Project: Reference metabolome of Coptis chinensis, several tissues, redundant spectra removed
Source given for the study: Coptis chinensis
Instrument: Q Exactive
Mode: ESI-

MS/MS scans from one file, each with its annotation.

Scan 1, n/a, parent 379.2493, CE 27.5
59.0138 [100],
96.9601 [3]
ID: Composition C22H35O5-; not identified further.
Peaks:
59.0138 = C2H3O2-

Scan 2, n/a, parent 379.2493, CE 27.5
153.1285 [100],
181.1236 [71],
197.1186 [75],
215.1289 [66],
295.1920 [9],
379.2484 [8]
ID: Composition C22H35O5-; not identified further.
Peaks:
153.1285 = C10H17O-
181.1236 = C11H17O2-
197.1186 = C11H17O3-
215.1289 = C11H19O4-
295.1920 = C17H27O4- (loss of C5H8O)
379.2484 = C22H35O5- (precursor)

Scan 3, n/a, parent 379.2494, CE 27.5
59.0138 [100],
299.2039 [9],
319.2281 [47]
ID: Composition C22H35O5-; not identified further. Likely class: Prenol lipids.
Peaks:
59.0138 = C2H3O2-
319.2281 = C20H31O3- (loss of C2H4O2)

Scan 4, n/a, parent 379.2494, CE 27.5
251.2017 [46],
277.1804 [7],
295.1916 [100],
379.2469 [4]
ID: Composition C22H35O5-; not identified further.
Peaks:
251.2017 = C16H27O2-
277.1804 = C17H25O3-
295.1916 = C17H27O4- (loss of C5H8O)
379.2469 = C22H35O5- (precursor)

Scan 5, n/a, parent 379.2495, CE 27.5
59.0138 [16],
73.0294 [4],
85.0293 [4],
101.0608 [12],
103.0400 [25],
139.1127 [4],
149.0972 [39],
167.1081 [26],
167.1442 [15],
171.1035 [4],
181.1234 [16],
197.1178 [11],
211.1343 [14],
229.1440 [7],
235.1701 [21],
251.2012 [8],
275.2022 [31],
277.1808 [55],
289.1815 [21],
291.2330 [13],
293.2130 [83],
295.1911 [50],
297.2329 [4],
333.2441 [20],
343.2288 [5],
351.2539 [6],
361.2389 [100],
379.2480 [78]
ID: Composition C22H35O5-; not identified further.
Peaks:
59.0138 = C2H3O2-
73.0294 = C3H5O2-
101.0608 = C5H9O2-
103.0400 = C4H7O3-
149.0972 = C10H13O-
167.1081 = C10H15O2-
167.1442 = C11H19O-
181.1234 = C11H17O2-
197.1178 = C11H17O3-
211.1343 = C12H19O3-
229.1440 = C12H21O4-
235.1701 = C15H23O2-
251.2012 = C16H27O2-
275.2022 = C18H27O2-
277.1808 = C17H25O3-
289.1815 = C18H25O3- (loss of C4H10O2)
291.2330 = C19H31O2- (loss of C3H4O3)
293.2130 = C18H29O3- (loss of C4H6O2)
295.1911 = C17H27O4- (loss of C5H8O)
333.2441 = C21H33O3- (loss of CH2O2)
343.2288 = C22H31O3- (loss of 2 H2O)
351.2539 = C21H35O4- (loss of CO)
361.2389 = C22H33O4- (loss of H2O)
379.2480 = C22H35O5- (precursor)

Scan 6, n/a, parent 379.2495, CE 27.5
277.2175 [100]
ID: Composition C22H35O5-; not identified further.
Peaks:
277.2175 = C18H29O2-

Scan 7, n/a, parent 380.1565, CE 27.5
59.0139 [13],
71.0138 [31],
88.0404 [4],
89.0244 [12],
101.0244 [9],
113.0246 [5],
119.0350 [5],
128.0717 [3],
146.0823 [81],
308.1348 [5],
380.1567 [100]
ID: Composition C15H26NO10-; not identified further.
Peaks:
59.0139 = C2H3O2-
71.0138 = C3H3O2-
88.0404 = C3H6NO2-
89.0244 = C3H5O3-
101.0244 = C4H5O3-
113.0246 = C5H5O3-
119.0350 = C4H7O4-
146.0823 = C6H12NO3-
308.1348 = C12H22NO8- (loss of C3H4O2)
380.1567 = C15H26NO10- (precursor)

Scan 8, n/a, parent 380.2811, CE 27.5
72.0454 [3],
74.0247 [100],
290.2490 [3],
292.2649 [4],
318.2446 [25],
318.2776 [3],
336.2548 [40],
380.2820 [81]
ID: Ion C22H38NO4-, likely [M-H]- of C22H39NO4; structure open.
Peaks:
74.0247 = C2H4NO2-
292.2649 = C19H34NO- (loss of C3H4O3)
318.2446 = C20H32NO2- (loss of C2H6O2)
336.2548 = C20H34NO3- (loss of C2H4O)
380.2820 = C22H38NO4- (precursor)

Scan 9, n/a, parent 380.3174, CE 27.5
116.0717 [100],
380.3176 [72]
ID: Ion C23H42NO3-, likely [M-H]- of C23H43NO3; structure open. Likely class: Carboxylic acids and derivatives.
Peaks:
116.0717 = C5H10NO2-
380.3176 = C23H42NO3- (precursor)

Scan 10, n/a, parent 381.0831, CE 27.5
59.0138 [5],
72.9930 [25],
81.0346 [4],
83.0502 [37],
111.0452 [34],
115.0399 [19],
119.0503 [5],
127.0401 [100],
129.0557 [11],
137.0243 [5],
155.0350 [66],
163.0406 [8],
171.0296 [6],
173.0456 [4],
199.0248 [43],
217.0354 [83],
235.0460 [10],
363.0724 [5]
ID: Ion C17H17O10-, likely [M-H]- of C17H18O10; structure open.
Peaks:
59.0138 = C2H3O2-
72.9930 = C2HO3-
81.0346 = C5H5O-
83.0502 = C5H7O-
111.0452 = C6H7O2-
115.0399 = C5H7O3-
119.0503 = C8H7O-
127.0401 = C6H7O3-
129.0557 = C6H9O3-
137.0243 = C7H5O3-
155.0350 = C7H7O4-
163.0406 = C9H7O3-
171.0296 = C7H7O5-
173.0456 = C7H9O5-
199.0248 = C8H7O6-
217.0354 = C8H9O7-
235.0460 = C8H11O8-
363.0724 = C17H15O9- (loss of H2O)

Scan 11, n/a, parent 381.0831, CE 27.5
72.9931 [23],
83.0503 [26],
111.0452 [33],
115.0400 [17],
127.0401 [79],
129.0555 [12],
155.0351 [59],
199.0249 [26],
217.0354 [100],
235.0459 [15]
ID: Ion C17H17O10-, likely [M-H]- of C17H18O10; structure open.
Peaks:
72.9931 = C2HO3-
83.0503 = C5H7O-
111.0452 = C6H7O2-
115.0400 = C5H7O3-
127.0401 = C6H7O3-
129.0555 = C6H9O3-
155.0351 = C7H7O4-
199.0249 = C8H7O6-
217.0354 = C8H9O7-
235.0459 = C8H11O8-

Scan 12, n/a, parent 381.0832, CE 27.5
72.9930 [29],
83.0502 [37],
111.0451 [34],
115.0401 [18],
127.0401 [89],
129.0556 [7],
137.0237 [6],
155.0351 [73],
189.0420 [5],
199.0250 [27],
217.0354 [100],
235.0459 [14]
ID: Ion C17H17O10-, likely [M-H]- of C17H18O10; structure open.
Peaks:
72.9930 = C2HO3-
83.0502 = C5H7O-
111.0451 = C6H7O2-
115.0401 = C5H7O3-
127.0401 = C6H7O3-
129.0556 = C6H9O3-
137.0237 = C7H5O3-
155.0351 = C7H7O4-
199.0250 = C8H7O6-
217.0354 = C8H9O7-
235.0459 = C8H11O8-

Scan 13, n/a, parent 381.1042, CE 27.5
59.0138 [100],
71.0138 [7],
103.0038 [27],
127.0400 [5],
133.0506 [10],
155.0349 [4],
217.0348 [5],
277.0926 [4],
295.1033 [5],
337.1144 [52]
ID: Ion C14H21O12-, likely [M-H]- of C14H22O12; structure open.
Peaks:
59.0138 = C2H3O2-
71.0138 = C3H3O2-
103.0038 = C3H3O4-
127.0400 = C6H7O3-
133.0506 = C5H9O4-
155.0349 = C7H7O4-
217.0348 = C8H9O7-
277.0926 = C11H17O8-
295.1033 = C11H19O9- (loss of C3H2O3)
337.1144 = C13H21O10- (loss of CO2)

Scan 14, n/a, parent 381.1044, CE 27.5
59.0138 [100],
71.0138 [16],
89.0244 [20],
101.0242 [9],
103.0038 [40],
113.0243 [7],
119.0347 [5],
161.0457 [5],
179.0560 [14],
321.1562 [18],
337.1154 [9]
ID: Composition C14H21O12-; not identified further.
Peaks:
59.0138 = C2H3O2-
71.0138 = C3H3O2-
89.0244 = C3H5O3-
101.0242 = C4H5O3-
103.0038 = C3H3O4-
113.0243 = C5H5O3-
119.0347 = C4H7O4-
161.0457 = C6H9O5-
179.0560 = C6H11O6-
337.1154 = C13H21O10- (loss of CO2)

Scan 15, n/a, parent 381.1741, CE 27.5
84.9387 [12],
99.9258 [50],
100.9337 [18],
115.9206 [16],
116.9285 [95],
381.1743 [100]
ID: Unassigned.

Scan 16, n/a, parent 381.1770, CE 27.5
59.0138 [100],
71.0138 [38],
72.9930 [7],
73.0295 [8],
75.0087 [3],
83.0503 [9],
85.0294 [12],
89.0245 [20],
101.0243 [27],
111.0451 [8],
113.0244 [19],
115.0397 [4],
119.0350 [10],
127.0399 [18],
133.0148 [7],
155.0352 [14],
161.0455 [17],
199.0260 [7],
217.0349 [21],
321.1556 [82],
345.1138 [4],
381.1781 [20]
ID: Composition C16H29O10-; not identified further.
Peaks:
59.0138 = C2H3O2-
71.0138 = C3H3O2-
72.9930 = C2HO3-
73.0295 = C3H5O2-
83.0503 = C5H7O-
85.0294 = C4H5O2-
89.0245 = C3H5O3-
101.0243 = C4H5O3-
111.0451 = C6H7O2-
113.0244 = C5H5O3-
119.0350 = C4H7O4-
127.0399 = C6H7O3-
133.0148 = C4H5O5-
155.0352 = C7H7O4-
161.0455 = C6H9O5-
321.1556 = C14H25O8- (loss of C2H4O2)
381.1781 = C16H29O10- (precursor)

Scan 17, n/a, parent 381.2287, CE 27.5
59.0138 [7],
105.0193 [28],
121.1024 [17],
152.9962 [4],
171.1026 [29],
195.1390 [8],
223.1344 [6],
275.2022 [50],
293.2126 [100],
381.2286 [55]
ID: Composition C21H33O6-; not identified further.
Peaks:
59.0138 = C2H3O2-
105.0193 = C3H5O4-
121.1024 = C9H13-
171.1026 = C9H15O3-
195.1390 = C12H19O2-
223.1344 = C13H19O3-
275.2022 = C18H27O2-
293.2126 = C18H29O3- (loss of C3H4O3)
381.2286 = C21H33O6- (precursor)

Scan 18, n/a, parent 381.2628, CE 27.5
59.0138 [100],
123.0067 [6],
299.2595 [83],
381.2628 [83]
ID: No confident match or formula.

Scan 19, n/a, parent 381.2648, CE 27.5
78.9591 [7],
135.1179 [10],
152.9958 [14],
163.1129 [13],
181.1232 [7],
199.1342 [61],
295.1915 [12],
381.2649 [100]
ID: Composition C22H37O5-; not identified further.
Peaks:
135.1179 = C10H15-
163.1129 = C11H15O-
181.1232 = C11H17O2-
199.1342 = C11H19O3-
295.1915 = C17H27O4- (loss of C5H10O)
381.2649 = C22H37O5- (precursor)

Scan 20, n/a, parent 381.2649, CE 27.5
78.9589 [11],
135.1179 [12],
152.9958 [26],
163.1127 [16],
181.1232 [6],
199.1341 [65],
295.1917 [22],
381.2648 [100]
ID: Composition C22H37O5-; not identified further.
Peaks:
135.1179 = C10H15-
163.1127 = C11H15O-
181.1232 = C11H17O2-
199.1341 = C11H19O3-
295.1917 = C17H27O4- (loss of C5H10O)
381.2648 = C22H37O5- (precursor)

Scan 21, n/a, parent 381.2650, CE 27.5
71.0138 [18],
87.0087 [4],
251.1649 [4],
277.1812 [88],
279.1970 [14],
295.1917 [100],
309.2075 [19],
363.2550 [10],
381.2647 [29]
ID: Composition C22H37O5-; not identified further. Likely class: Fatty Acyls.
Peaks:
71.0138 = C3H3O2-
277.1812 = C17H25O3-
279.1970 = C17H27O3-
295.1917 = C17H27O4- (loss of C5H10O)
309.2075 = C18H29O4- (loss of C4H8O)
363.2550 = C22H35O4- (loss of H2O)
381.2647 = C22H37O5- (precursor)

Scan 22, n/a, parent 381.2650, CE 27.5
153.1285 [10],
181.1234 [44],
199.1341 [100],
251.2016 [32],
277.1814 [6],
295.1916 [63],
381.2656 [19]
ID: Composition C22H37O5-; not identified further.
Peaks:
153.1285 = C10H17O-
181.1234 = C11H17O2-
199.1341 = C11H19O3-
251.2016 = C16H27O2-
277.1814 = C17H25O3-
295.1916 = C17H27O4- (loss of C5H10O)
381.2656 = C22H37O5- (precursor)
